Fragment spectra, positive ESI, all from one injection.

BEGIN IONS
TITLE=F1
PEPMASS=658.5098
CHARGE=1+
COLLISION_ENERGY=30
89.0595 100 C4H9O2+
133.0852 80 C6H13O3+
177.1123 25 C8H17O4+
530.4280 8
END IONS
Ion C33H72NO11+, likely [M+NH4]+ of C33H68O11; structure open. tR 23.0 min.
Chance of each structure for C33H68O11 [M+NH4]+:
0.30 C13-Alcohol-10-ethoxylate, CCCCCCCCCCCCCOCCOCCOCCOCCOCCOCCOCCOCCOCCOCCO
0.04 CC(C)CCCCCCCCCCOCCOCCOCCOCCOCCOCCOCCOCCOCCOCCO
0.66 none of these

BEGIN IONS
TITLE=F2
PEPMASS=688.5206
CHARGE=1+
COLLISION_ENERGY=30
89.0598 100 C4H9O2+
91.8650 21
133.0859 73 C6H13O3+
177.1147 22 C11H15NO+•
265.0194 18
345.2738 19
476.0795 18
END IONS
Ion formula C34H74NO12+; adduct and structure open. tR 23.3 min.

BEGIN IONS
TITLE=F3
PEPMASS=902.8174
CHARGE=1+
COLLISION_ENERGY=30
118.0393 33
146.1366 36
347.7438 39
359.7757 40
447.4483 41
525.1531 36
589.5198 37
603.5324 100 C39H71O4+
617.5392 48
775.7236 36
END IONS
Lipid: TG 54:3 (C57H104O6, [M+NH4]+). tR 23.7 min.

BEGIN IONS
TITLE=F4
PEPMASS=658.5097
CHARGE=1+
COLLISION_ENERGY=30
89.0596 100 C4H9O2+
117.0070 9
133.0855 83 C6H13O3+
177.1123 21 C8H17O4+
181.9261 9
196.8657 9
298.3244 9
315.7606 9
492.5817 10
608.5751 9
END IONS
Ion C33H72NO11+, likely [M+NH4]+ of C33H68O11; structure open. Likely class: Organooxygen compounds. tR 24.4 min.
Chance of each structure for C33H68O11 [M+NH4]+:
0.30 C13-Alcohol-10-ethoxylate, CCCCCCCCCCCCCOCCOCCOCCOCCOCCOCCOCCOCCOCCOCCO
0.04 CC(C)CCCCCCCCCCOCCOCCOCCOCCOCCOCCOCCOCCOCCOCCO
0.66 none of these

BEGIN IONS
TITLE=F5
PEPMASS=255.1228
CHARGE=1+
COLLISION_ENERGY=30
95.0853 74 C7H11+ loss of C6H8O5
111.0446 100 C6H7O2+ loss of C7H12O3
127.9071 67
128.0580 68
END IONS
Ion formula C13H19O5+; adduct and structure open. This ion alone may not settle the call. tR 26.8 min.

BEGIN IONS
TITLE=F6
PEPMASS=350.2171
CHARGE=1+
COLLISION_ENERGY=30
55.0542 31 C4H7+
57.0334 51 C3H5O+
59.0492 27 C3H7O+
73.0648 30 C4H9O+
88.1120 30
95.0853 35 C7H11+
97.0646 94 C6H9O+
99.0437 100 C5H7O2+
101.0596 69 C5H9O2+
109.0646 25 C7H9O+
111.0804 68 C7H11O+
113.0596 61 C6H9O2+
115.0749 55 C6H11O2+
123.0802 62 C8H11O+
END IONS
Ion formula C16H32NO7+; adduct and structure open. tR 27.0 min.

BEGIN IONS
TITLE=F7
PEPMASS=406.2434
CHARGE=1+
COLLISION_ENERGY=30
59.0603 25
60.0808 21
88.1119 100
97.0646 57 C6H9O+
99.0437 50 C5H7O2+
99.0804 19 C6H11O+
101.0595 38 C5H9O2+
102.1273 28
109.0641 21 C7H9O+
111.0802 24 C7H11O+
113.0597 31 C6H9O2+
115.0751 34 C6H11O2+
123.0803 39 C8H11O+
169.0861 35 C9H13O3+
END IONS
Best ion formula, uncertain: C19H36NO8+. tR 27.6 min.

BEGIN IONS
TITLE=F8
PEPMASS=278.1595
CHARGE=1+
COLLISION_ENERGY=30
97.0649 44 C6H9O+ loss of C6H15NO5
115.0756 100 C6H11O2+ loss of C6H13NO4
139.1109 38 C9H15O+ loss of C3H9NO5
149.0238 46 C8H5O3+ loss of C4H19NO3
END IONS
Ion formula C12H24NO6+; adduct and structure open. This ion alone may not settle the call. tR 27.7 min.

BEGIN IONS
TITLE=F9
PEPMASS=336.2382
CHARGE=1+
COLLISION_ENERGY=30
93.9046 36
97.0645 98 C6H9O+
101.0594 100 C5H9O2+
109.0647 43 C7H9O+
115.0751 64 C6H11O2+
122.1450 43
123.0806 58 C8H11O+
END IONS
Ion formula C16H34NO6+; adduct and structure open. tR 28.1 min.

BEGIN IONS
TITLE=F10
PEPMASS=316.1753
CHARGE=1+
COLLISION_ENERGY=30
98.9752 81
111.0439 100 C6H7O2+
113.0603 88 C6H9O2+
177.2282 75
263.1266 75 C15H19O4+ loss of 2 H2O + NH3
END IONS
Ion formula C15H26NO6+; adduct and structure open. tR 28.2 min.

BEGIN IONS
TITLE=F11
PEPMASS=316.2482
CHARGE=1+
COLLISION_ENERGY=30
87.1113 60
88.1118 95 C5H14N+
98.9757 71
105.0917 67 C5H13O2+
111.0435 100 C6H7O2+
120.9636 61
121.9830 59
124.0400 58 C6H6NO2+ loss of C11H28O2
END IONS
Ion formula C17H34NO4+; adduct and structure open. tR 28.3 min.

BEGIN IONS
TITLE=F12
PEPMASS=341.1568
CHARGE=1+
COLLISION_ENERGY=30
95.0854 83 C7H11+
209.0786 96 C9H14NaO4+ loss of C6H12O3
219.0194 59
341.1548 100 precursor
END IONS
Ion formula C15H26NaO7+; adduct and structure open. This ion alone may not settle the call. tR 28.3 min.

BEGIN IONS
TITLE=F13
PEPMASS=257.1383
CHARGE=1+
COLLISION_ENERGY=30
61.0468 49
113.0599 100 C6H9O2+ loss of C7H12O3
143.0331 46 C6H7O4+ loss of C7H14O
151.9983 49
END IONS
Ion formula C13H21O5+; adduct and structure open. This ion alone may not settle the call. tR 28.6 min.

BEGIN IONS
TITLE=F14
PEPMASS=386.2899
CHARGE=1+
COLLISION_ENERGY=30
55.9102 26
74.0961 30 C4H12N+
88.1120 100 C5H14N+
97.0648 30 C6H9O+
END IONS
Ion formula C21H40NO5+; adduct and structure open. tR 28.8 min.

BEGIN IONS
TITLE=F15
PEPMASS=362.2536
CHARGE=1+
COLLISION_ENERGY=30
59.0607 28
74.0963 29 C4H12N+
97.0651 56 C6H9O+
99.0441 100 C5H7O2+
101.0593 49 C5H9O2+
104.9922 39
113.0601 41 C6H9O2+
115.0756 48 C6H11O2+
123.0804 32 C8H11O+
190.1463 27
207.8060 26
212.9458 32
251.0003 27
261.0613 27
END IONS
Ion formula C18H36NO6+; adduct and structure open. tR 28.8 min.

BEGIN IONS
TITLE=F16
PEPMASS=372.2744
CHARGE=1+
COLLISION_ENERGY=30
88.1121 100 C5H14N+
105.0701 34 C8H9+
137.8933 32
229.8320 35
END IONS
Ion formula C20H38NO5+; adduct and structure open. tR 29.1 min.

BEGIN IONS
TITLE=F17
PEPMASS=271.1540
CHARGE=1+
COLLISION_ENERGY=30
111.0441 70 C6H7O2+ loss of C8H16O3
159.9256 21
167.1058 100 C10H15O2+ loss of C4H8O3
174.8144 18
209.1176 29 C12H17O3+ loss of C2H6O2
255.1224 31 C13H19O5+ loss of CH4
END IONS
Ion formula C14H23O5+; adduct and structure open. This ion alone may not settle the call. tR 29.2 min.

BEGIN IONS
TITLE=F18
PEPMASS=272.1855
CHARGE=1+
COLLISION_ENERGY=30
61.9293 29
111.0438 87 C6H7O2+ loss of C8H19NO2
167.1067 100 C10H15O2+ loss of C4H11NO2
173.8633 33
255.1215 64
END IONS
Ion formula C14H26NO4+; adduct and structure open. tR 29.3 min.

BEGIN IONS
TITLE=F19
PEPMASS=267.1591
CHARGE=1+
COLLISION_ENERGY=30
109.0651 72 C7H9O+ loss of C8H14O3
123.0803 100 C8H11O+ loss of C7H12O3
169.0862 86 C9H13O3+ loss of C6H10O
END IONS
Ion formula C15H23O4+; adduct and structure open. tR 29.8 min.

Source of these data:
Instrument: Thermo Orbitrap ID-X Tribrid
Study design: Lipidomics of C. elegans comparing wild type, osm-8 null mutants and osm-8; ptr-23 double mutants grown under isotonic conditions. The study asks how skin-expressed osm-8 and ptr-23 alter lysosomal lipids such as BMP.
Run type: pooled QC
Method: positive mode lipidomics, C18
This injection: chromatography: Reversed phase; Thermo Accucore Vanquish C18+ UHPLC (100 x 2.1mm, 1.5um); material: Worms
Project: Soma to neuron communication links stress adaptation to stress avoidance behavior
